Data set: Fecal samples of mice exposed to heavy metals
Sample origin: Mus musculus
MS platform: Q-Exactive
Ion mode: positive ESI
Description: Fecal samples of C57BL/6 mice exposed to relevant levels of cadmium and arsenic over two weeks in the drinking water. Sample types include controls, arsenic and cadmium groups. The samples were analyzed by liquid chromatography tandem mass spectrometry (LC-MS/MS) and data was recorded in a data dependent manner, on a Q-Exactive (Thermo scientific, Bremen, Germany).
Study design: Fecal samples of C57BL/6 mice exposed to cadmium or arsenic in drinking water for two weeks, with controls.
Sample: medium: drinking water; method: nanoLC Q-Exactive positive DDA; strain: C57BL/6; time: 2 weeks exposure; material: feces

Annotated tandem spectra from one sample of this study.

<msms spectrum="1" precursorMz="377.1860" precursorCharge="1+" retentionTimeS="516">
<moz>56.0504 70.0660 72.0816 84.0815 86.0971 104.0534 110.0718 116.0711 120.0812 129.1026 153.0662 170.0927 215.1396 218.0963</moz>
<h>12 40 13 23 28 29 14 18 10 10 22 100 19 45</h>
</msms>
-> C15H29N4O5S+; most likely C15H28N4O5S as [M+H]+. No structure assigned. Confidence 0.90.
Fragment ions: 56.0504 = C3H6N+; 70.0660 = C4H8N+; 72.0816 = C4H10N+; 84.0815 = C5H10N+; 86.0971 = C5H12N+; 104.0534 = C4H10NS+; 110.0718 = C5H8N3+; 116.0711 = C5H10NO2+; 120.0812 = C8H10N+; 129.1026 = C6H13N2O+; 153.0662 = C7H9N2O2+; 170.0927 = C7H12N3O2+; 215.1396 = C10H19N2O3+ (C5H10N2O2S lost); 218.0963 = C8H16N3O2S+ (C7H13NO3 lost)

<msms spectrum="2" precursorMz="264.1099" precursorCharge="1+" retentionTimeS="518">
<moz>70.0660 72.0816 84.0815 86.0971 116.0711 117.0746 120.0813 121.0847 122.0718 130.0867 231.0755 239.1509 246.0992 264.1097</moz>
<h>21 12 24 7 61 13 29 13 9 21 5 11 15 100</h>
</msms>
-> Formula only (level 4): C11H13N5O3, [M+H]+.
Fragment ions: 70.0660 = C4H8N+ (C7H6N4O3 lost); 72.0816 = C4H10N+ (C7H4N4O3 lost); 84.0815 = C5H10N+ (C6H4N4O3 lost); 116.0711 = C5H10NO2+ (C6H4N4O lost); 120.0813 = C8H10N+ (C3H4N4O3 lost); 122.0718 = C6H8N3+ (C5H6N2O3 lost); 246.0992 = C11H12N5O2+ (H2O lost); 264.1097 = C11H14N5O3+ (precursor)

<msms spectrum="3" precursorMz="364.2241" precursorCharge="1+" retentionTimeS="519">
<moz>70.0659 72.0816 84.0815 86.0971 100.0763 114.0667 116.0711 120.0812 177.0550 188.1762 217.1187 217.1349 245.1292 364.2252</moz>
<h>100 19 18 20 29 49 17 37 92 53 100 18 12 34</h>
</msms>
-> Ion formula probably C19H30N3O4+. Another ion of the same compound would help confirm this. Confidence 0.65.
Fragment ions: 70.0659 = C4H8N+; 72.0816 = C4H10N+; 84.0815 = C5H10N+; 86.0971 = C5H12N+; 100.0763 = C5H10NO+; 114.0667 = C4H8N3O+; 116.0711 = C5H10NO2+; 120.0812 = C8H10N+; 177.0550 = C10H9O3+ (C9H21N3O lost); 188.1762 = C9H22N3O+ (C10H8O3 lost); 217.1187 = C9H17N2O4+ (C10H13N lost); 217.1349 = C13H17N2O+ (C6H13NO3 lost); 245.1292 = C14H17N2O2+ (C5H13NO2 lost); 364.2252 = C19H30N3O4+ (precursor)

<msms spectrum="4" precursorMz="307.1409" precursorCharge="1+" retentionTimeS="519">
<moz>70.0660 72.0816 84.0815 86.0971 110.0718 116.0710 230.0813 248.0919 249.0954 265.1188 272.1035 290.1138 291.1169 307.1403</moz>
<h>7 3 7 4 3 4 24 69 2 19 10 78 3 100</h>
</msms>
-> Formula only (level 4): C14H18N4O4, [M+H]+.
Fragment ions: 70.0660 = C4H8N+; 84.0815 = C5H10N+; 86.0971 = C5H12N+; 116.0710 = C5H10NO2+ (C9H9N3O2 lost); 230.0813 = C13H12NO3+ (CH7N3O lost); 248.0919 = C13H14NO4+ (CH5N3 lost); 265.1188 = C13H17N2O4+ (CH2N2 lost); 272.1035 = C14H14N3O3+ (H2O + NH3 lost); 290.1138 = C14H16N3O4+ (NH3 lost); 307.1403 = C14H19N4O4+ (precursor)

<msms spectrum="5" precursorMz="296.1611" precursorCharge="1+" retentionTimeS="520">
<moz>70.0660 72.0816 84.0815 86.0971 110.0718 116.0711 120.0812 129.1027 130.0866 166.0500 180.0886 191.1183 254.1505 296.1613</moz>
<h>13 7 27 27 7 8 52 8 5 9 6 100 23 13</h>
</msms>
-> The ion is C14H22N3O4+. Confidence 0.92.
Fragment ions: 70.0660 = C4H8N+; 72.0816 = C4H10N+; 84.0815 = C5H10N+; 86.0971 = C5H12N+; 110.0718 = C5H8N3+ (C9H14O4 lost); 116.0711 = C5H10NO2+ (C9H12N2O2 lost); 120.0812 = C8H10N+ (C6H12N2O4 lost); 129.1027 = C6H13N2O+ (C8H9NO3 lost); 130.0866 = C6H12NO2+ (C8H10N2O2 lost); 166.0500 = C8H8NO3+ (C6H14N2O lost); 191.1183 = C11H15N2O+ (C3H7NO3 lost); 254.1505 = C12H20N3O3+ (C2H2O lost); 296.1613 = C14H22N3O4+ (precursor)

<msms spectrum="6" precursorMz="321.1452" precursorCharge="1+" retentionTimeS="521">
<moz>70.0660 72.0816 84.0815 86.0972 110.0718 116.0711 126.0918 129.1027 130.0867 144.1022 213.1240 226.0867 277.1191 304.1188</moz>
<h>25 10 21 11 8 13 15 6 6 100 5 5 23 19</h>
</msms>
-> C16H21N2O5+; most likely C16H20N2O5 as [M+H]+. No structure assigned. Confidence 0.75.
Fragment ions: 70.0660 = C4H8N+; 72.0816 = C4H10N+; 84.0815 = C5H10N+; 86.0972 = C5H12N+; 116.0711 = C5H10NO2+; 126.0918 = C7H12NO+ (C9H9NO4 lost); 129.1027 = C6H13N2O+ (C10H8O4 lost); 130.0867 = C6H12NO2+ (C10H9NO3 lost); 144.1022 = C7H14NO2+ (C9H7NO3 lost); 213.1240 = C10H17N2O3+ (C6H4O2 lost); 226.0867 = C14H12NO2+ (C2H9NO3 lost); 277.1191 = C14H17N2O4+ (C2H4O lost); 304.1188 = C16H18NO5+ (NH3 lost)

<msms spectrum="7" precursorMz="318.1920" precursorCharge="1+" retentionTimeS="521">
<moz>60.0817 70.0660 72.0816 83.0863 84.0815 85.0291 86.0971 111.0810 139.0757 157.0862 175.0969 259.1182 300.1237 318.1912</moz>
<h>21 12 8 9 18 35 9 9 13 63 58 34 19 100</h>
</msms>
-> acylcarnitine; CAR 8:1;O2; C15H27NO6; [M+H]+.
Fragment ions: 60.0817 = C3H10N+; 70.0660 = C4H8N+; 72.0816 = C4H10N+; 83.0863 = C6H11+; 84.0815 = C5H10N+; 85.0291 = C4H5O2+; 86.0971 = C5H12N+; 111.0810 = C7H11O+; 139.0757 = C8H11O2+ (C7H17NO4 lost); 157.0862 = C8H13O3+ (C7H15NO3 lost); 175.0969 = C8H15O4+ (C7H13NO2 lost); 259.1182 = C12H19O6+ (C3H9N lost); 318.1912 = C15H28NO6+ (precursor)

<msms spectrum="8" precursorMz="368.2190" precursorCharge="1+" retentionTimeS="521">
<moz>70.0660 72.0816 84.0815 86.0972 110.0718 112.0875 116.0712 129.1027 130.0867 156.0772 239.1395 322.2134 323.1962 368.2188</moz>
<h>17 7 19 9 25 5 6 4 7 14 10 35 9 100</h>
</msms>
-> Ion formula probably C18H30N3O5+. Confidence 0.51.
Fragment ions: 70.0660 = C4H8N+; 72.0816 = C4H10N+; 84.0815 = C5H10N+; 86.0972 = C5H12N+; 110.0718 = C5H8N3+; 112.0875 = C5H10N3+; 116.0712 = C5H10NO2+; 129.1027 = C6H13N2O+; 130.0867 = C6H12NO2+; 156.0772 = C6H10N3O2+; 239.1395 = C12H19N2O3+ (C6H11NO2 lost); 322.2134 = C17H28N3O3+ (CH2O2 lost); 323.1962 = C17H27N2O4+ (CH3NO lost); 368.2188 = C18H30N3O5+ (precursor)

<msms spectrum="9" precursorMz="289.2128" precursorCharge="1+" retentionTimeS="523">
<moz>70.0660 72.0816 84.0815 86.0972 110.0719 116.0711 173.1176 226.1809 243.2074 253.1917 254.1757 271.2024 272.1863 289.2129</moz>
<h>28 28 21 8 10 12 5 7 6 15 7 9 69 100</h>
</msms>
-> The ion is C14H29N2O4+. Confidence 1.00.
Fragment ions: 70.0660 = C4H8N+; 72.0816 = C4H10N+; 84.0815 = C5H10N+; 86.0972 = C5H12N+; 116.0711 = C5H10NO2+ (C9H19NO2 lost); 173.1176 = C9H17O3+ (C5H12N2O lost); 226.1809 = C13H24NO2+ (CH5NO2 lost); 243.2074 = C13H27N2O2+ (CH2O2 lost); 253.1917 = C14H25N2O2+ (2 H2O lost); 254.1757 = C14H24NO3+ (H2O + NH3 lost); 271.2024 = C14H27N2O3+ (H2O lost); 272.1863 = C14H26NO4+ (NH3 lost); 289.2129 = C14H29N2O4+ (precursor)

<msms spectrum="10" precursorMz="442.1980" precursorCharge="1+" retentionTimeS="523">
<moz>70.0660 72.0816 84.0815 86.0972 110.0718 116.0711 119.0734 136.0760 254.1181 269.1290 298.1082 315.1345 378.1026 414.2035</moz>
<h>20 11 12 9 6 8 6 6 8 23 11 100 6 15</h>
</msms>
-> C23H28N3O6+; most likely C23H27N3O6 as [M+H]+. No structure assigned. Likely class: Carboxylic acids and derivatives. Confidence 0.98.
Possible structures for C23H27N3O6 [M+H]+ (probability): 0.17 CC(C)C1NC(=O)C(N)Cc2ccc(O)c(c2)Oc2ccc(cc2)CC(C(=O)O)NC1=O (in silico); 0.03 CCCC1NC(=O)C(N)Cc2ccc(O)c(c2)Oc2ccc(cc2)CC(C(=O)O)NC1=O (in silico); 0.80 something else
Fragment ions: 70.0660 = C4H8N+; 72.0816 = C4H10N+; 84.0815 = C5H10N+; 86.0972 = C5H12N+; 110.0718 = C5H8N3+; 116.0711 = C5H10NO2+; 136.0760 = C8H10NO+; 254.1181 = C16H16NO2+ (C7H12N2O4 lost); 269.1290 = C16H17N2O2+ (C7H11NO4 lost); 298.1082 = C17H16NO4+ (C6H12N2O2 lost); 315.1345 = C17H19N2O4+ (C6H9NO2 lost); 414.2035 = C22H28N3O5+ (CO lost)

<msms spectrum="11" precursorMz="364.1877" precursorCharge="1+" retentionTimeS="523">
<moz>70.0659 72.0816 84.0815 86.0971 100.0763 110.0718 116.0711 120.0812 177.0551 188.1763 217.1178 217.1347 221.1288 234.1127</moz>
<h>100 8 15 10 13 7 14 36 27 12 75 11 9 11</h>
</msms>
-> C18H26N3O5+; most likely C18H25N3O5 as [M+H]+. No structure assigned. Confidence 0.97.
Fragment ions: 70.0659 = C4H8N+; 72.0816 = C4H10N+; 84.0815 = C5H10N+; 86.0971 = C5H12N+; 100.0763 = C5H10NO+; 110.0718 = C5H8N3+; 116.0711 = C5H10NO2+; 120.0812 = C8H10N+; 177.0551 = C10H9O3+ (C8H17N3O2 lost); 217.1347 = C13H17N2O+ (C5H9NO4 lost); 221.1288 = C12H17N2O2+ (C6H9NO3 lost); 234.1127 = C13H16NO3+ (C5H10N2O2 lost)

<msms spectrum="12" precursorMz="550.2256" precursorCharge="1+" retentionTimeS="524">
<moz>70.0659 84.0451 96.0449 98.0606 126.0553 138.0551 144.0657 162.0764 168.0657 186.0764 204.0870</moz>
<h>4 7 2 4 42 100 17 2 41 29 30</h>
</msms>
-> The ion is C22H36N3O13+. Confidence 1.00.
Possible structures (probability): 0.30 (NAG)(NAM)-A, CC(=O)NC1C(OC2C(CO)OC(O)C(NC(C)=O)C2OC(C)C(=O)NC(C)C(=O)O)OC(CO)C(O)C1O as [M+H-H2O]+; 0.10 (NAG)(anNAM)-A, CC(=O)NC1C(OC2C3COC(O3)C(NC(C)=O)C2OC(C)C(=O)NC(C)C(=O)O)OC(CO)C(O)C1O as [M+H]+; 0.60 something else
Fragment ions: 70.0659 = C4H8N+; 84.0451 = C4H6NO+; 126.0553 = C6H8NO2+; 138.0551 = C7H8NO2+; 144.0657 = C6H10NO3+; 168.0657 = C8H10NO3+; 186.0764 = C8H12NO4+; 204.0870 = C8H14NO5+

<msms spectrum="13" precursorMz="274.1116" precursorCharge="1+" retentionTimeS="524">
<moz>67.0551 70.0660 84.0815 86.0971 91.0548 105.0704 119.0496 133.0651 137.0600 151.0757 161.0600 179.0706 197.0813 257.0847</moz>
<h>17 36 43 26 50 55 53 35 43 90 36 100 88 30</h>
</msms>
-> Ion formula probably C12H20NO4S+. Confidence 0.80.
Fragment ions: 67.0551 = C5H7+; 91.0548 = C7H7+ (C5H13NO4S lost); 105.0704 = C8H9+ (C4H11NO4S lost); 119.0496 = C8H7O+ (C4H13NO3S lost); 133.0651 = C9H9O+ (C3H11NO3S lost); 137.0600 = C8H9O2+ (C4H11NO2S lost); 151.0757 = C9H11O2+ (C3H9NO2S lost); 161.0600 = C10H9O2+ (C2H11NO2S lost); 179.0706 = C10H11O3+ (C2H9NOS lost); 197.0813 = C10H13O4+ (C2H7NS lost); 257.0847 = C12H17O4S+ (NH3 lost)

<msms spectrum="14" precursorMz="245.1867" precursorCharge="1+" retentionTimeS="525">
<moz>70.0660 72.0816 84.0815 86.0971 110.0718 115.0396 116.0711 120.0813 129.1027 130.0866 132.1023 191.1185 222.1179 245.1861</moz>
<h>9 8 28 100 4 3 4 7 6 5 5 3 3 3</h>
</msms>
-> C12H25N2O3+; most likely C12H24N2O3 as [M+H]+. No structure assigned. Likely class: Carboxylic acids and derivatives. Confidence 0.89.
Fragment ions: 70.0660 = C4H8N+ (C8H17NO3 lost); 72.0816 = C4H10N+ (C8H15NO3 lost); 84.0815 = C5H10N+ (C7H15NO3 lost); 86.0971 = C5H12N+ (C7H13NO3 lost); 116.0711 = C5H10NO2+ (C7H15NO lost); 120.0813 = C8H10N+ (C4H15NO3 lost); 129.1027 = C6H13N2O+ (C6H12O2 lost); 130.0866 = C6H12NO2+ (C6H13NO lost); 132.1023 = C6H14NO2+ (C6H11NO lost); 245.1861 = C12H25N2O3+ (precursor)

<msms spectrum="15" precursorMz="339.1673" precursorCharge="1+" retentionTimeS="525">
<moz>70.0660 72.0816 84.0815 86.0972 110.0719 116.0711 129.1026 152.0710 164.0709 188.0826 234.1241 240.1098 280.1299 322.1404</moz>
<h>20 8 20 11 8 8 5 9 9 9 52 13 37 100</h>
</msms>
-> The ion is C15H23N4O5+. Confidence 0.99.
Fragment ions: 70.0660 = C4H8N+; 72.0816 = C4H10N+; 84.0815 = C5H10N+; 86.0972 = C5H12N+; 110.0719 = C5H8N3+; 116.0711 = C5H10NO2+; 129.1026 = C6H13N2O+; 152.0710 = C8H10NO2+ (C7H13N3O3 lost); 164.0709 = C9H10NO2+ (C6H13N3O3 lost); 188.0826 = C10H10N3O+ (C5H13NO4 lost); 234.1241 = C12H16N3O2+ (C3H7NO3 lost); 280.1299 = C13H18N3O4+ (C2H5NO lost); 322.1404 = C15H20N3O5+ (NH3 lost)

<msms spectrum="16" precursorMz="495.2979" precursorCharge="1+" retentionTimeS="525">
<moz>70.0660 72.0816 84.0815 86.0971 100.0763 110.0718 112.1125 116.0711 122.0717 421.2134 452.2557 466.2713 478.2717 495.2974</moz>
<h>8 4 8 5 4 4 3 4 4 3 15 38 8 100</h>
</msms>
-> C28H39N4O4+; most likely C28H38N4O4 as [M+H]+. No structure assigned. Confidence 0.94.
Possible structures for C28H38N4O4 [M+H]+ (probability): 0.11 O=C1CC2NCCCNCCCCN(CCCN1)C(=O)CCc1ccc(O)c(c1)Oc1ccc2cc1 (in silico); 0.04 O=C1CC(c2ccc(O)cc2)NCCCNCCCCN(C(=O)C=Cc2ccc(O)cc2)CCCN1; 0.03 O=C1CC2NCCCNCCCCN(CCCN1)C(=O)C(Cc1ccc(O)cc1)c1cc2ccc1O (in silico); 0.82 something else
Fragment ions: 70.0660 = C4H8N+; 72.0816 = C4H10N+; 84.0815 = C5H10N+; 86.0971 = C5H12N+; 100.0763 = C5H10NO+; 110.0718 = C5H8N3+; 112.1125 = C7H14N+; 116.0711 = C5H10NO2+; 122.0717 = C6H8N3+; 421.2134 = C25H29N2O4+ (C3H10N2 lost); 452.2557 = C26H34N3O4+ (C2H5N lost); 466.2713 = C27H36N3O4+ (CH3N lost); 478.2717 = C28H36N3O4+ (NH3 lost); 495.2974 = C28H39N4O4+ (precursor)

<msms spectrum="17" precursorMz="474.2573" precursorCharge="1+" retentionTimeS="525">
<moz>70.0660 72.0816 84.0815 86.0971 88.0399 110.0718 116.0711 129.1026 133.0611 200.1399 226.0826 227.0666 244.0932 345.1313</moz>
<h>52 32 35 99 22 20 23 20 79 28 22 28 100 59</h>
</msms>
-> C20H36N5O8+; most likely C20H35N5O8 as [M+H]+. No structure assigned. Confidence 0.96.
Fragment ions: 70.0660 = C4H8N+; 72.0816 = C4H10N+; 84.0815 = C5H10N+; 86.0971 = C5H12N+; 88.0399 = C3H6NO2+; 110.0718 = C5H8N3+; 116.0711 = C5H10NO2+; 129.1026 = C6H13N2O+; 133.0611 = C4H9N2O3+; 200.1399 = C9H18N3O2+; 226.0826 = C9H12N3O4+; 227.0666 = C9H11N2O5+; 244.0932 = C9H14N3O5+; 345.1313 = C14H21N2O8+ (C6H15N3 lost)

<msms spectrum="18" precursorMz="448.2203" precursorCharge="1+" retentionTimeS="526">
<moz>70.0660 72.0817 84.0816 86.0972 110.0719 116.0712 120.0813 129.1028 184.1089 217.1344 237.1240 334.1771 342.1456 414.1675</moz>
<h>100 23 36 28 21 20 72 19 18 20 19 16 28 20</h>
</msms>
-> C21H30N5O6+; most likely C21H29N5O6 as [M+H]+. No structure assigned. Confidence 0.91.
Possible structures for C21H29N5O6 [M+H]+ (probability): 0.14 CC(NC(=O)C(Cc1ccccc1)NC(=O)C1CCCN1C(=O)C(N)CC(N)=O)C(=O)O (in silico); 0.86 something else
Fragment ions: 70.0660 = C4H8N+; 72.0817 = C4H10N+; 84.0816 = C5H10N+; 86.0972 = C5H12N+; 110.0719 = C5H8N3+; 116.0712 = C5H10NO2+; 120.0813 = C8H10N+; 129.1028 = C6H13N2O+; 184.1089 = C8H14N3O2+; 217.1344 = C13H17N2O+; 237.1240 = C12H17N2O3+; 334.1771 = C17H24N3O4+ (C4H6N2O2 lost); 342.1456 = C18H20N3O4+ (C3H10N2O2 lost)

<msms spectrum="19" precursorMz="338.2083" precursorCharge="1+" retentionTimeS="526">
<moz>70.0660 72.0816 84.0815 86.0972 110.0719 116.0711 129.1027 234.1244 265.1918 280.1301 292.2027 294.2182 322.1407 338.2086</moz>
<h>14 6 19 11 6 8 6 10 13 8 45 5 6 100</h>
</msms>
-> C17H28N3O4+; most likely C17H27N3O4 as [M+H]+. No structure assigned. Confidence 0.80.
Fragment ions: 70.0660 = C4H8N+; 72.0816 = C4H10N+; 84.0815 = C5H10N+; 86.0972 = C5H12N+; 110.0719 = C5H8N3+; 116.0711 = C5H10NO2+; 129.1027 = C6H13N2O+; 234.1244 = C12H16N3O2+ (C5H12O2 lost); 265.1918 = C15H25N2O2+ (C2H3NO2 lost); 280.1301 = C13H18N3O4+ (C4H10 lost); 292.2027 = C16H26N3O2+ (CH2O2 lost); 294.2182 = C16H28N3O2+ (CO2 lost); 338.2086 = C17H28N3O4+ (precursor)

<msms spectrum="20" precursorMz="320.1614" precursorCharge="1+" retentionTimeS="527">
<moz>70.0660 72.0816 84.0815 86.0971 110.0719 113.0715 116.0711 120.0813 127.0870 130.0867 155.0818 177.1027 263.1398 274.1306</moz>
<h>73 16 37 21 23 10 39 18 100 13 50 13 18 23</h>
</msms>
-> The ion is C16H22N3O4+. Confidence 1.00.
Fragment ions: 70.0660 = C4H8N+; 72.0816 = C4H10N+; 84.0815 = C5H10N+; 86.0971 = C5H12N+; 110.0719 = C5H8N3+; 113.0715 = C5H9N2O+; 116.0711 = C5H10NO2+; 120.0813 = C8H10N+; 127.0870 = C6H11N2O+ (C10H11NO3 lost); 130.0867 = C6H12NO2+ (C10H10N2O2 lost); 155.0818 = C7H11N2O2+ (C9H11NO2 lost); 177.1027 = C10H13N2O+ (C6H9NO3 lost); 263.1398 = C14H19N2O3+ (C2H3NO lost)

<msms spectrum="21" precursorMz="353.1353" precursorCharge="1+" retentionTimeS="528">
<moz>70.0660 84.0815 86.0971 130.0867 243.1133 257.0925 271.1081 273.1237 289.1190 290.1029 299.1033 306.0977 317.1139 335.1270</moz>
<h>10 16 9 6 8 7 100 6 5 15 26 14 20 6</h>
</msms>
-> The ion is C16H21N2O7+. Confidence 0.93.
Fragment ions: 70.0660 = C4H8N+; 84.0815 = C5H10N+; 86.0971 = C5H12N+; 130.0867 = C6H12NO2+; 243.1133 = C14H15N2O2+ (C2H6O5 lost); 257.0925 = C14H13N2O3+ (C2H8O4 lost); 271.1081 = C15H15N2O3+ (CH6O4 lost); 273.1237 = C15H17N2O3+ (CH4O4 lost); 289.1190 = C15H17N2O4+ (CH2O2 + H2O lost); 290.1029 = C15H16NO5+ (CH5NO2 lost); 299.1033 = C16H15N2O4+ (3 H2O lost); 306.0977 = C15H16NO6+ (CH5NO lost); 317.1139 = C16H17N2O5+ (2 H2O lost); 335.1270 = C16H19N2O6+ (H2O lost)

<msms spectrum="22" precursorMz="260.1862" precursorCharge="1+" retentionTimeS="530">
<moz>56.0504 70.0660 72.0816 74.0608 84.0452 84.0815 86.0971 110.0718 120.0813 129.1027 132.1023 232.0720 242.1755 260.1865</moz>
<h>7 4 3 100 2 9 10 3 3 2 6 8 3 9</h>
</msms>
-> The ion is C13H26NO4+. Confidence 1.00.
Fragment ions: 56.0504 = C3H6N+; 70.0660 = C4H8N+ (C9H18O4 lost); 74.0608 = C3H8NO+ (C10H18O3 lost); 84.0815 = C5H10N+ (C8H16O4 lost); 86.0971 = C5H12N+ (C8H14O4 lost); 132.1023 = C6H14NO2+ (C7H12O2 lost); 260.1865 = C13H26NO4+ (precursor)

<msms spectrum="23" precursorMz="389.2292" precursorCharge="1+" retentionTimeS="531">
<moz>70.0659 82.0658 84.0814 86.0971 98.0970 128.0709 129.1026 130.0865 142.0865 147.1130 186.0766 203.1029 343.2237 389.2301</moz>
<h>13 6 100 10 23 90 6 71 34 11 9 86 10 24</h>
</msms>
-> C18H33N2O7+; most likely C18H32N2O7 as [M+H]+. No structure assigned. Likely class: Carboxylic acids and derivatives. Confidence 0.95.
Fragment ions: 70.0659 = C4H8N+; 82.0658 = C5H8N+; 84.0814 = C5H10N+; 86.0971 = C5H12N+; 98.0970 = C6H12N+; 128.0709 = C6H10NO2+; 129.1026 = C6H13N2O+; 130.0865 = C6H12NO2+; 142.0865 = C7H12NO2+; 147.1130 = C6H15N2O2+; 186.0766 = C8H12NO4+; 203.1029 = C8H15N2O4+ (C10H18O3 lost); 343.2237 = C17H31N2O5+ (CH2O2 lost); 389.2301 = C18H33N2O7+ (precursor)

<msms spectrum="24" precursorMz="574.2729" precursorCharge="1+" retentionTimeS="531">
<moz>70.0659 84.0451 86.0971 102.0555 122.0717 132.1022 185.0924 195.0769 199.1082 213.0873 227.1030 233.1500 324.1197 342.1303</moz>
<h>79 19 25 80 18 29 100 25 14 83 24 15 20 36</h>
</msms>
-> C24H40N5O11+; most likely C24H39N5O11 as [M+H]+. No structure assigned. Confidence 1.00.
Fragment ions: 70.0659 = C4H8N+; 84.0451 = C4H6NO+; 86.0971 = C5H12N+; 102.0555 = C4H8NO2+; 122.0717 = C6H8N3+; 132.1022 = C6H14NO2+; 185.0924 = C8H13N2O3+; 195.0769 = C9H11N2O3+; 199.1082 = C9H15N2O3+; 213.0873 = C9H13N2O4+; 227.1030 = C10H15N2O4+; 233.1500 = C10H21N2O4+; 324.1197 = C14H18N3O6+; 342.1303 = C14H20N3O7+

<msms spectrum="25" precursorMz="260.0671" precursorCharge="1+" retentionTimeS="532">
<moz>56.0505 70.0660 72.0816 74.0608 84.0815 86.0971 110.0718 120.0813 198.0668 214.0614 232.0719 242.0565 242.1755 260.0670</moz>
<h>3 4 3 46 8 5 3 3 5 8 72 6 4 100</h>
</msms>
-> C12H10N3O4+; most likely C12H9N3O4 as [M+H]+. No structure assigned. Confidence 0.86.
Fragment ions: 198.0668 = C11H8N3O+ (CH2O3 lost); 214.0614 = C11H8N3O2+ (CH2O2 lost); 232.0719 = C11H10N3O3+ (CO lost); 242.0565 = C12H8N3O3+ (H2O lost); 260.0670 = C12H10N3O4+ (precursor)

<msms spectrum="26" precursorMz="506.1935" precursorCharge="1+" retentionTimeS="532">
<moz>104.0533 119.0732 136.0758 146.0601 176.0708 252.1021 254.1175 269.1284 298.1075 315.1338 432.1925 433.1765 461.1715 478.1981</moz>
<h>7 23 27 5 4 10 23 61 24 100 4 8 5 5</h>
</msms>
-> C27H28N3O7+; most likely C27H27N3O7 as [M+H]+. No structure assigned. Confidence 0.98.
Possible structures for C27H27N3O7 [M+H]+ (probability): 0.14 NC1Cc2ccc(O)c(c2)Oc2ccc(cc2)CC(C(=O)O)NC(=O)C(Cc2ccc(O)cc2)NC1=O (in silico); 0.03 NC1Cc2ccc(cc2)Oc2cc(ccc2O)CC(C(=O)O)N=C(O)C(Cc2ccc(O)cc2)N=C1O (in silico); 0.83 something else
Fragment ions: 119.0732 = C8H9N+•; 136.0758 = C8H10NO+; 146.0601 = C9H8NO+; 176.0708 = C10H10NO2+; 252.1021 = C16H14NO2+; 254.1175 = C16H16NO2+; 269.1284 = C16H17N2O2+; 298.1075 = C17H16NO4+; 315.1338 = C17H19N2O4+ (C10H9NO3 lost); 433.1765 = C25H25N2O5+ (C2H3NO2 lost); 461.1715 = C26H25N2O6+ (CH3NO lost); 478.1981 = C26H28N3O6+ (CO lost)

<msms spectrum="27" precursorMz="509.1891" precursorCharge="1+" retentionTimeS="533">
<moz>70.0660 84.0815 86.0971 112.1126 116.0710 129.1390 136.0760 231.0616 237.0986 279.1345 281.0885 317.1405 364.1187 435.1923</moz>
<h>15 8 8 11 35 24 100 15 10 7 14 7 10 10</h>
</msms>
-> C22H29N4O10+; most likely C22H28N4O10 as [M+H]+. No structure assigned. Confidence 0.93.
Possible structures for C22H28N4O10 [M+H]+ (probability): 0.22 NC(CC(=O)O)C(=O)NC(CC(=O)O)C(=O)NC(Cc1ccc(O)cc1)C(=O)N1CCCC1C(=O)O (in silico); 0.78 something else
Fragment ions: 70.0660 = C4H8N+; 84.0815 = C5H10N+; 86.0971 = C5H12N+; 112.1126 = C7H14N+; 116.0710 = C5H10NO2+; 129.1390 = C7H17N2+; 136.0760 = C8H10NO+; 231.0616 = C8H11N2O6+; 279.1345 = C14H19N2O4+; 364.1187 = C21H18NO5+ (CH11N3O5 lost)

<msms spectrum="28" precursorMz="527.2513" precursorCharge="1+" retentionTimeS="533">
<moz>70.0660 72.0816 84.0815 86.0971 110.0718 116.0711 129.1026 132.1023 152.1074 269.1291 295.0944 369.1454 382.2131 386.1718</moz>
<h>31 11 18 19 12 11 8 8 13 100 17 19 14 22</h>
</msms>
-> C27H35N4O7+; most likely C27H34N4O7 as [M+H]+. No structure assigned. Confidence 0.97.
Fragment ions: 70.0660 = C4H8N+; 72.0816 = C4H10N+; 84.0815 = C5H10N+; 86.0971 = C5H12N+; 110.0718 = C5H8N3+; 116.0711 = C5H10NO2+; 129.1026 = C6H13N2O+; 132.1023 = C6H14NO2+; 152.1074 = C9H14NO+; 269.1291 = C16H17N2O2+; 295.0944 = C13H15N2O6+; 369.1454 = C20H21N2O5+ (C7H14N2O2 lost); 382.2131 = C22H28N3O3+ (C5H7NO4 lost); 386.1718 = C20H24N3O5+ (C7H11NO2 lost)

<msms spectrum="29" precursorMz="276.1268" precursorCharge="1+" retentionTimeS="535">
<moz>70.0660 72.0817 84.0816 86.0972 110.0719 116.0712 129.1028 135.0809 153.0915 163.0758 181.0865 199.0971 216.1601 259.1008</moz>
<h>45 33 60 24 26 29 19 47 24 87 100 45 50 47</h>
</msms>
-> The ion is C12H22NO4S+. Confidence 1.00.
Fragment ions: 135.0809 = C9H11O+ (C3H11NO3S lost); 153.0915 = C9H13O2+ (C3H9NO2S lost); 163.0758 = C10H11O2+ (C2H11NO2S lost); 181.0865 = C10H13O3+ (C2H9NOS lost); 199.0971 = C10H15O4+ (C2H7NS lost); 216.1601 = C11H22NO3+ (COS lost); 259.1008 = C12H19O4S+ (NH3 lost)

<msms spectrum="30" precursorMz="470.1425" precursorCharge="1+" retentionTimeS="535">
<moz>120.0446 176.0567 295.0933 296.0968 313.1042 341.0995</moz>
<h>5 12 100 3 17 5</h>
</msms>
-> C20H20N7O7+; most likely C20H19N7O7 as [M+H]+. No structure assigned. Confidence 0.98.
Possible structures for C20H19N7O7 [M+H]+ (probability): 0.45 N=c1nc(O)c2nc(CN(C=O)c3ccc(C(=O)NC(CCC(=O)O)C(=O)O)cc3)cnc2[nH]1; 0.55 something else
Fragment ions: 120.0446 = C7H6NO+; 295.0933 = C13H15N2O6+ (C7H5N5O lost); 341.0995 = C15H13N6O4+ (C5H7NO3 lost)
